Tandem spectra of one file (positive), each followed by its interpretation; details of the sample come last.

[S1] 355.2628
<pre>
- (145.101, 615) C11H13+
- (147.117, 80) C11H15+
- (149.132, 277) C11H17+
- (159.117, 67) C12H15+ loss of C12H20O2
- (199.148, 108) C15H19+ loss of C9H16O2
- (213.164, 86) C16H21+ loss of C8H14O2
- (309.257, 999) C23H33+ loss of CH2O2
- (310.261, 119)
- (337.252, 115) C24H33O+ loss of H2O
- (355.263, 685) precursor
</pre>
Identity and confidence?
The ion is C24H35O2+. Class: Steroids and steroid derivatives. Possibly formed in the source. (p = 1.00). Eluted at 5.4 min.

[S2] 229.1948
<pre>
- (81.070, 86) C6H9+ loss of C11H16
- (95.086, 109) C7H11+ loss of C10H14
- (121.101, 87) C9H13+ loss of C8H12
- (133.101, 114) C10H13+ loss of C7H12
- (135.117, 108) C10H15+ loss of C7H10
- (147.117, 110) C11H15+ loss of C6H10
- (159.117, 109) C12H15+ loss of C5H10
- (173.132, 109) C13H17+ loss of C4H8
- (211.148, 90)
- (229.195, 999) precursor
</pre>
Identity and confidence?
The ion is C17H25+. (p = 0.99). Eluted at 5.1 min.

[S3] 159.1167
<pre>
- (67.055, 19) C5H7+ loss of C7H8
- (91.055, 27) C7H7+ loss of C5H8
- (105.070, 58) C8H9+ loss of C4H6
- (117.070, 112) C9H9+ loss of C3H6
- (117.960, 20)
- (119.086, 33) C9H11+ loss of C3H4
- (129.070, 16) C10H9+ loss of C2H6
- (131.086, 174) C10H11+ loss of C2H4
- (144.093, 83) C11H12+•
- (159.117, 999) precursor
</pre>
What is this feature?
The ion is C12H15+. (p = 1.00). Eluted at 5.2 min.

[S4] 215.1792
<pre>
- (95.086, 90) C7H11+ loss of C9H12
- (105.070, 96) C8H9+ loss of C8H14
- (107.086, 94) C8H11+ loss of C8H12
- (119.086, 101) C9H11+ loss of C7H12
- (121.101, 88) C9H13+ loss of C7H10
- (133.101, 134) C10H13+ loss of C6H10
- (145.101, 93) C11H13+ loss of C5H10
- (159.117, 157) C12H15+ loss of C4H8
- (173.132, 67) C13H17+ loss of C3H6
- (215.179, 999) precursor
</pre>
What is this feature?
The ion is C16H23+. (p = 1.00). Eluted at 5.7 min.

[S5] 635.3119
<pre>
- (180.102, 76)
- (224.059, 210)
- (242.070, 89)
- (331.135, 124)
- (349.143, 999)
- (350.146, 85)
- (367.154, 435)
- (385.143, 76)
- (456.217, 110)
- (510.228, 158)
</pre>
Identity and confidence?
Not annotated. Eluted at 5.2 min.

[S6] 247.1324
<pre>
- (99.044, 526) C5H7O2+ loss of C10H12O
- (119.086, 204) C9H11+ loss of C6H8O3
- (124.087, 277)
- (145.065, 267) C10H9O+ loss of C5H10O2
- (159.117, 316) C12H15+ loss of C3H4O3
- (185.096, 254) C13H13O+ loss of C2H6O2
- (187.112, 687) C13H15O+ loss of C2H4O2
- (201.127, 613) C14H17O+ loss of CH2O2
- (229.122, 999) C15H17O2+ loss of H2O
- (247.132, 629) precursor
</pre>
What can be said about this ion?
The ion is C15H19O3+. (p = 1.00). Eluted at 5.6 min.

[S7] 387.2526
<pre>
- (121.101, 550) C9H13+
- (145.101, 529) C11H13+
- (149.096, 431) C10H13O+
- (159.117, 330) C12H15+
- (163.112, 571) C11H15O+
- (191.107, 999) C12H15O2+ loss of C12H20O2
- (369.203, 461)
- (369.242, 470) C24H33O3+ loss of H2O
- (369.279, 634)
- (387.253, 695) precursor
</pre>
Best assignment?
The ion is C24H35O4+. Class: Steroids and steroid derivatives. (p = 1.00). Eluted at 5.3 min.

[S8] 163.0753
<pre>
- (72.938, 229)
- (91.055, 137) C7H7+ loss of C3H4O2
- (93.070, 126) C7H9+ loss of C3H2O2
- (107.049, 206) C7H7O+ loss of C3H4O
- (107.086, 225) C8H11+ loss of C2O2
- (113.964, 659)
- (117.070, 156) C9H9+ loss of CH2O2
- (131.974, 338)
- (135.080, 673) C9H11O+ loss of CO
- (163.075, 999) precursor
</pre>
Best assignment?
The ion is C10H11O2+. (p = 1.00). Eluted at 5.6 min.

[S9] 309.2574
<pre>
- (107.086, 99) C8H11+
- (145.101, 157) C11H13+ loss of C12H20
- (147.117, 111) C11H15+ loss of C12H18
- (149.132, 103) C11H17+ loss of C12H16
- (161.132, 119) C12H17+ loss of C11H16
- (199.148, 136) C15H19+ loss of C8H14
- (201.164, 90) C15H21+ loss of C8H12
- (213.164, 107) C16H21+ loss of C7H12
- (215.179, 87)
- (309.257, 999) precursor
</pre>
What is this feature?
The ion is C23H33+. This ion alone may not settle the call. (p = 0.95). Eluted at 5.2 min.

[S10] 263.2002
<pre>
- (81.070, 159) C6H9+ loss of C11H18O2
- (93.070, 231) C7H9+ loss of C10H18O2
- (95.086, 215) C7H11+ loss of C10H16O2
- (107.086, 386) C8H11+ loss of C9H16O2
- (109.101, 515) C8H13+ loss of C9H14O2
- (121.101, 821) C9H13+ loss of C8H14O2
- (135.117, 229) C10H15+ loss of C7H12O2
- (149.096, 242) C10H13O+ loss of C7H14O
- (149.132, 378) C11H17+ loss of C6H10O2
- (263.200, 999) precursor
</pre>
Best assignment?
The ion is C17H27O2+. (p = 1.00). Eluted at 5.2 min.

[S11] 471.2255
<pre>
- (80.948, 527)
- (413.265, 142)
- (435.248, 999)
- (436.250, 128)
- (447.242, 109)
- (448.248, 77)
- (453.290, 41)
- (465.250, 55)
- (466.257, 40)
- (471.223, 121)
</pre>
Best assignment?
Unknown. Eluted at 5.4 min.

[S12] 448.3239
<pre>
- (75.027, 999) C3H7S+
- (81.070, 97) C6H9+
- (92.053, 374) C3H10NS+
- (161.132, 127) C12H17+
- (175.148, 103) C13H19+
- (201.164, 92) C15H21+
- (321.257, 104) C24H33+ loss of C3H13NO2S
- (339.267, 166)
- (430.313, 585) C27H44NOS+ loss of H2O
- (448.323, 245) precursor
</pre>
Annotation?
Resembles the [M+H-H2O]+ spectrum of Met-CDCA (CSCCC(NC(=O)CCC(C)C1CCC2C3C(O)CC4CC(O)CCC4(C)C3CCC12C)C(=O)O, m/z 506.3299); the precursor differs by -C2H2O2. (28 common, 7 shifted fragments) Ion formula C27H46NO2S+. The formula is firmer than the structure. Eluted at 5.3 min.

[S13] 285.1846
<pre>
- (95.086, 159) C7H11+ loss of C12H14O2
- (109.101, 563) C8H13+ loss of C11H12O2
- (131.086, 999) C10H11+ loss of C9H14O2
- (133.101, 593) C10H13+ loss of C9H12O2
- (143.086, 186) C11H11+ loss of C8H14O2
- (157.101, 238) C12H13+ loss of C7H12O2
- (163.075, 234) C10H11O2+ loss of C9H14
- (203.107, 154) C13H15O2+ loss of C6H10
- (239.179, 343) C18H23+ loss of CH2O2
- (285.185, 915) precursor
</pre>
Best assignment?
The ion is C19H25O2+. (p = 1.00). Eluted at 5.2 min.

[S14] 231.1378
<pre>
- (81.071, 133) C6H9+ loss of C9H10O2
- (109.065, 105) C7H9O+ loss of C8H10O
- (135.080, 999) C9H11O+ loss of C6H8O
- (149.060, 122) C9H9O2+ loss of C6H10
- (173.096, 130) C12H13O+ loss of C3H6O
- (175.112, 74) C12H15O+ loss of C3H4O
- (187.112, 778) C13H15O+ loss of C2H4O
- (189.128, 93) C13H17O+ loss of C2H2O
- (213.127, 581) C15H17O+ loss of H2O
- (231.138, 661) precursor
</pre>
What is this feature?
The ion is C15H19O2+. (p = 1.00). Eluted at 5.5 min.
Candidates for C15H20O3 [M+H-H2O]+, with the chance of each: Cc1ccc2c(c1C)OC(C)(CCC(=O)O)CC2 (0.16); none of these (0.84)

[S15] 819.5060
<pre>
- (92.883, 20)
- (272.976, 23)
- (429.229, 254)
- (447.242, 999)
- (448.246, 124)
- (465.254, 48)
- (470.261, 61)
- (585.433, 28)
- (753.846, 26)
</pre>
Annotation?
No annotation. Eluted at 5.3 min.

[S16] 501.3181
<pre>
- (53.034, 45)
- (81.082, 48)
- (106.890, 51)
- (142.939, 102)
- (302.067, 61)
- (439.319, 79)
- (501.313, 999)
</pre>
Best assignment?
No annotation. Eluted at 5.3 min.

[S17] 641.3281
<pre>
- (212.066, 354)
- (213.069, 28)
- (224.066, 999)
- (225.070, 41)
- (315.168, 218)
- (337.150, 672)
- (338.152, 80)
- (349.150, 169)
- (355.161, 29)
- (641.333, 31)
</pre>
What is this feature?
Unassigned. Eluted at 5.2 min.

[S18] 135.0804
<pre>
- (65.039, 7) C5H5+ loss of C4H6O
- (67.055, 6) C5H7+ loss of C4H4O
- (79.055, 131) C6H7+ loss of C3H4O
- (91.055, 108) C7H7+ loss of C2H4O
- (105.070, 65) C8H9+ loss of CH2O
- (107.086, 146) C8H11+ loss of CO
- (109.065, 49) C7H9O+ loss of C2H2
- (115.054, 12)
- (119.061, 12)
- (135.080, 999) precursor
</pre>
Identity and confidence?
The ion is C9H11O+. Class: Benzene and substituted derivatives. (p = 1.00). Eluted at 5.5 min.

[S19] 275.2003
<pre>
- (95.086, 234) C7H11+ loss of C11H16O2
- (107.086, 184) C8H11+ loss of C10H16O2
- (119.086, 201) C9H11+ loss of C9H16O2
- (121.101, 201) C9H13+ loss of C9H14O2
- (133.101, 252) C10H13+ loss of C8H14O2
- (135.117, 175) C10H15+ loss of C8H12O2
- (147.117, 295) C11H15+ loss of C7H12O2
- (161.132, 269) C12H17+ loss of C6H10O2
- (257.190, 198) C18H25O+ loss of H2O
- (275.200, 999) precursor
</pre>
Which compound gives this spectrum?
The ion is C18H27O2+. Class: Fatty Acyls. (p = 1.00). Eluted at 5.7 min.

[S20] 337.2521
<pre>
- (107.086, 96) C8H11+
- (145.101, 157) C11H13+ loss of C13H20O
- (199.148, 102) C15H19+ loss of C9H14O
- (209.132, 201) C16H17+ loss of C8H16O
- (227.143, 142) C16H19O+ loss of C8H14
- (237.164, 97) C18H21+ loss of C6H12O
- (255.174, 204) C18H23O+ loss of C6H10
- (309.257, 264) C23H33+ loss of CO
- (319.242, 365) C24H31+ loss of H2O
- (337.253, 999) precursor
</pre>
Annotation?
The ion is C24H33O+. (p = 0.90). Eluted at 5.4 min.

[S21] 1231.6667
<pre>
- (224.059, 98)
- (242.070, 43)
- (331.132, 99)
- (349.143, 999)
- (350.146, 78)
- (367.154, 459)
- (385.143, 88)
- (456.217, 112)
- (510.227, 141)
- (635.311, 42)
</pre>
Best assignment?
Not annotated. Eluted at 5.2 min.

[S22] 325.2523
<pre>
- (95.086, 99) C7H11+
- (107.086, 146) C8H11+
- (109.101, 106) C8H13+
- (119.086, 79) C9H11+
- (121.101, 77) C9H13+
- (147.117, 115) C11H15+ loss of C12H18O
- (159.117, 82) C12H15+ loss of C11H18O
- (215.179, 773) C16H23+ loss of C7H10O
- (307.242, 75) C23H31+ loss of H2O
- (325.252, 999) precursor
</pre>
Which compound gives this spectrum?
The ion is C23H33O+. (p = 0.99). Eluted at 5.4 min.

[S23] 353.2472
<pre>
- (119.086, 111) C9H11+
- (145.101, 106) C11H13+
- (147.117, 101) C11H15+
- (199.148, 133) C15H19+ loss of C9H14O2
- (211.148, 176) C16H19+ loss of C8H14O2
- (229.158, 92) C16H21O+ loss of C8H12O
- (307.242, 127) C23H31+ loss of CH2O2
- (317.226, 85) C24H29+ loss of 2 H2O
- (335.236, 367) C24H31O+ loss of H2O
- (353.247, 999) precursor
</pre>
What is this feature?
The ion is C24H33O2+. Class: Steroids and steroid derivatives. Possibly formed in the source. (p = 1.00). Eluted at 5.5 min.

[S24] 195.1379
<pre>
- (81.070, 562) C6H9+ loss of C6H10O2
- (93.070, 269) C7H9+ loss of C5H10O2
- (95.086, 175) C7H11+ loss of C5H8O2
- (107.086, 205) C8H11+ loss of C4H8O2
- (133.101, 102) C10H13+ loss of C2H6O2
- (135.117, 999) C10H15+ loss of C2H4O2
- (149.132, 135) C11H17+ loss of CH2O2
- (159.117, 118) C12H15+ loss of 2 H2O
- (177.127, 295) C12H17O+ loss of H2O
- (195.138, 177) precursor
</pre>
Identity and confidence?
The ion is C12H19O2+. Class: Lactones. (p = 1.00). Eluted at 5.7 min.

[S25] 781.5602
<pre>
- (97.065, 80) C6H9O+
- (147.117, 56) C11H15+
- (151.112, 49) C10H15O+
- (159.117, 112) C12H15+
- (213.164, 55) C16H21+
- (319.242, 102) C24H31+
- (337.252, 473) C24H33O+
- (355.263, 999) C24H35O2+
- (356.267, 94)
- (373.273, 224) C24H37O3+
</pre>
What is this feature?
The ion is C48H77O8+. Class: Steroids and steroid derivatives. (p = 1.00). Eluted at 5.3 min.
Candidates for C24H38O4 [2M+H]+, with the chance of each: Apocholic acid, CC(CCC(=O)O)C1CCC2=C3CCC4CC(O)CCC4(C)C3CC(O)C21C (0.30); 7alpha,12alpha-Dihydroxy-5beta-chol-3-en-24-oic Acid, CC(CCC(=O)O)C1CCC2C3C(O)CC4C=CCCC4(C)C3CC(O)C12C (0.04); none of these (0.66)

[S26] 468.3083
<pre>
- (60.081, 53) C3H10N+
- (72.955, 24)
- (86.097, 183) C5H12N+
- (95.086, 32)
- (104.107, 866) C5H14NO+
- (125.000, 46) C2H6O4P+
- (184.073, 999) C5H15NO4P+
- (358.773, 31)
- (450.297, 92) C22H45NO6P+ loss of H2O
- (468.309, 145) precursor
</pre>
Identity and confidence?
lysophosphatidylcholine; LPC 14:0; C22H46NO7P; [M+H]+. Branching and the place of the chain on the backbone are not determined. Eluted at 5.6 min.

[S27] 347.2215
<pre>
- (81.071, 136) C6H9+
- (159.117, 88) C12H15+ loss of C9H16O4
- (165.091, 999) C10H13O2+ loss of C11H18O2
- (177.091, 167) C11H13O2+ loss of C10H18O2
- (177.128, 89) C12H17O+ loss of C9H14O3
- (191.107, 127) C12H15O2+ loss of C9H16O2
- (203.107, 187) C13H15O2+ loss of C8H16O2
- (205.122, 256) C13H17O2+ loss of C8H14O2
- (329.211, 161) C21H29O3+ loss of H2O
- (347.220, 230) precursor
</pre>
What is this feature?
The ion is C21H31O4+. (p = 1.00). Eluted at 5.3 min.

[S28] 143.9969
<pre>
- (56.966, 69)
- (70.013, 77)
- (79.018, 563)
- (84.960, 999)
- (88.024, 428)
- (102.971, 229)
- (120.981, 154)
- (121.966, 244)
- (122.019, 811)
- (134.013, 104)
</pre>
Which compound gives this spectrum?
Unknown. Eluted at 5.6 min.

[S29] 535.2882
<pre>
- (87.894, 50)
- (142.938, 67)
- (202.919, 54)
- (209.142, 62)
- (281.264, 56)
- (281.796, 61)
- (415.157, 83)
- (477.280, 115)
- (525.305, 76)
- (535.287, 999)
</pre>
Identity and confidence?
Not annotated. Eluted at 5.4 min.

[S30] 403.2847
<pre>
- (81.071, 104) C6H9+
- (105.070, 120) C8H9+
- (119.086, 172) C9H11+
- (121.101, 85) C9H13+
- (133.101, 74) C10H13+
- (161.132, 340) C12H17+
- (207.138, 999) C13H19O2+ loss of C12H20O2
- (263.164, 122) C16H23O3+ loss of C9H16O
- (385.275, 98) C25H37O3+ loss of H2O
- (403.286, 313) precursor
</pre>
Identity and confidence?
Tentative composition C25H39O4+. This ion alone may not settle the call. (p = 0.62). Eluted at 5.3 min.

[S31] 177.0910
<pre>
- (58.066, 59)
- (91.055, 52) C7H7+ loss of C4H6O2
- (119.049, 161) C8H7O+ loss of C3H6O
- (121.065, 129) C8H9O+ loss of C3H4O
- (121.101, 75) C9H13+ loss of C2O2
- (131.085, 85) C10H11+ loss of CH2O2
- (145.028, 45)
- (149.096, 206) C10H13O+ loss of CO
- (159.080, 52) C11H11O+ loss of H2O
- (177.091, 999) precursor
</pre>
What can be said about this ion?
The ion is C11H13O2+. (p = 1.00). Eluted at 5.6 min.

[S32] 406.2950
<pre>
- (145.101, 106) C11H13+
- (147.117, 350) C11H15+
- (307.242, 84) C23H31+ loss of CH9NO4
- (325.252, 773) C23H33O+ loss of CH7NO3
- (326.255, 81)
- (335.237, 138) C24H31O+ loss of H9NO3
- (353.247, 214) C24H33O2+ loss of 2 H2O + NH3
- (371.258, 999) C24H35O3+ loss of H2O + NH3
- (372.260, 105)
- (389.268, 219) C24H37O4+ loss of NH3
</pre>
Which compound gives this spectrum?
The ion is C24H40NO4+. Class: Steroids and steroid derivatives. (p = 1.00). Eluted at 5.5 min.

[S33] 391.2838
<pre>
- (81.070, 140) C6H9+
- (105.070, 183) C8H9+
- (133.101, 178) C10H13+
- (145.101, 155) C11H13+
- (159.117, 461) C12H15+
- (173.132, 132) C13H17+
- (337.252, 180) C24H33O+ loss of 3 H2O
- (355.263, 999) C24H35O2+ loss of 2 H2O
- (356.265, 156)
- (373.273, 457) C24H37O3+ loss of H2O
</pre>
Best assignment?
Ion C24H39O4+, likely [M+H]+ of C24H38O4; structure open. Class: Steroids and steroid derivatives. (p = 0.81). Eluted at 5.3 min.
Candidates for C24H38O4 [M+H]+, with the chance of each: CC(CCC(=O)O)C1CCC2C3CC(=O)C4CC(O)CCC4(C)C3CCC12C (0.09); 3beta,7beta-Dihydroxychol-5-en-24-oic Acid, CC(CCC(=O)O)C1CCC2C3C(O)C=C4CC(O)CCC4(C)C3CCC12C (0.05); none of these (0.86)

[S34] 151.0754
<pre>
- (67.055, 82) C5H7+ loss of C4H4O2
- (68.943, 37)
- (81.070, 22) C6H9+ loss of C3H2O2
- (93.070, 24) C7H9+ loss of C2H2O2
- (95.086, 214) C7H11+ loss of C2O2
- (105.070, 55) C8H9+ loss of CH2O2
- (108.058, 18)
- (123.081, 280) C8H11O+ loss of CO
- (128.019, 44)
- (151.075, 999) precursor
</pre>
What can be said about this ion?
The ion is C9H11O2+. (p = 1.00). Eluted at 5.7 min.

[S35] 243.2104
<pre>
- (81.070, 133) C6H9+ loss of C12H18
- (95.086, 142) C7H11+ loss of C11H16
- (107.086, 87) C8H11+ loss of C10H16
- (133.101, 88) C10H13+ loss of C8H14
- (135.117, 138) C10H15+ loss of C8H12
- (147.117, 152) C11H15+ loss of C7H12
- (149.132, 99) C11H17+ loss of C7H10
- (161.132, 84) C12H17+ loss of C6H10
- (187.148, 147) C14H19+ loss of C4H8
- (243.211, 999) precursor
</pre>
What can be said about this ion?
The ion is C18H27+. (p = 1.00). Eluted at 5.7 min.

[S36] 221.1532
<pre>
- (93.070, 165) C7H9+ loss of C7H12O2
- (105.070, 178) C8H9+ loss of C6H12O2
- (107.086, 367) C8H11+ loss of C6H10O2
- (119.086, 202) C9H11+ loss of C5H10O2
- (159.117, 173) C12H15+ loss of C2H6O2
- (161.132, 999) C12H17+ loss of C2H4O2
- (175.148, 190) C13H19+ loss of CH2O2
- (185.133, 178) C14H17+ loss of 2 H2O
- (203.143, 373) C14H19O+ loss of H2O
- (221.153, 734) precursor
</pre>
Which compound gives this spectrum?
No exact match. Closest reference: Walleminone, C=C1CC(O)C(O)C(C)C(=O)CC2C1CC2(C)C ([M+H-H2O]+ 235.1693), shifted by -14.0157 (-CH2). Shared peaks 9, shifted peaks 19. Ion formula C14H21O2+. Treat the relationship as a lead only. Eluted at 5.7 min.

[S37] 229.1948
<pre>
- (81.070, 83) C6H9+ loss of C11H16
- (95.086, 105) C7H11+ loss of C10H14
- (119.086, 81) C9H11+ loss of C8H14
- (121.101, 83) C9H13+ loss of C8H12
- (133.101, 109) C10H13+ loss of C7H12
- (135.117, 91) C10H15+ loss of C7H10
- (147.117, 81) C11H15+ loss of C6H10
- (159.117, 96) C12H15+ loss of C5H10
- (173.132, 101) C13H17+ loss of C4H8
- (229.195, 999) precursor
</pre>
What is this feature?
The ion is C17H25+. (p = 0.99). Eluted at 5.7 min.

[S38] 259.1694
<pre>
- (145.102, 94) C11H13+ loss of C6H10O2
- (157.101, 116) C12H13+ loss of C5H10O2
- (159.117, 179) C12H15+ loss of C5H8O2
- (171.117, 124) C13H15+ loss of C4H8O2
- (199.148, 78) C15H19+ loss of C2H4O2
- (213.164, 999) C16H21+ loss of CH2O2
- (215.120, 99)
- (224.124, 430)
- (225.132, 140)
- (259.169, 429) precursor
</pre>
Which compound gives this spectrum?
The ion is C17H23O2+. (p = 1.00). Eluted at 5.4 min.

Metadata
Species: Rattus norvegicus
Mass spectrometer: Q Exactive
Preparation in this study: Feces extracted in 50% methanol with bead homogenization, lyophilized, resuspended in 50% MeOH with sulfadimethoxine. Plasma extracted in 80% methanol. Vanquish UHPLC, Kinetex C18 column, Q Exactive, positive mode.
Strain: Sprague Dawley
Method: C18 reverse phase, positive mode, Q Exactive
Sleep: ad libitum
Extract: methanol-water methanol-water (1:1)
Latitude and longitude as deposited: 42.06 N, 87.67 W
Time: time point 3
Material: feces
Treatment: control diet
Study: ONR Primary - Stool and Plasma
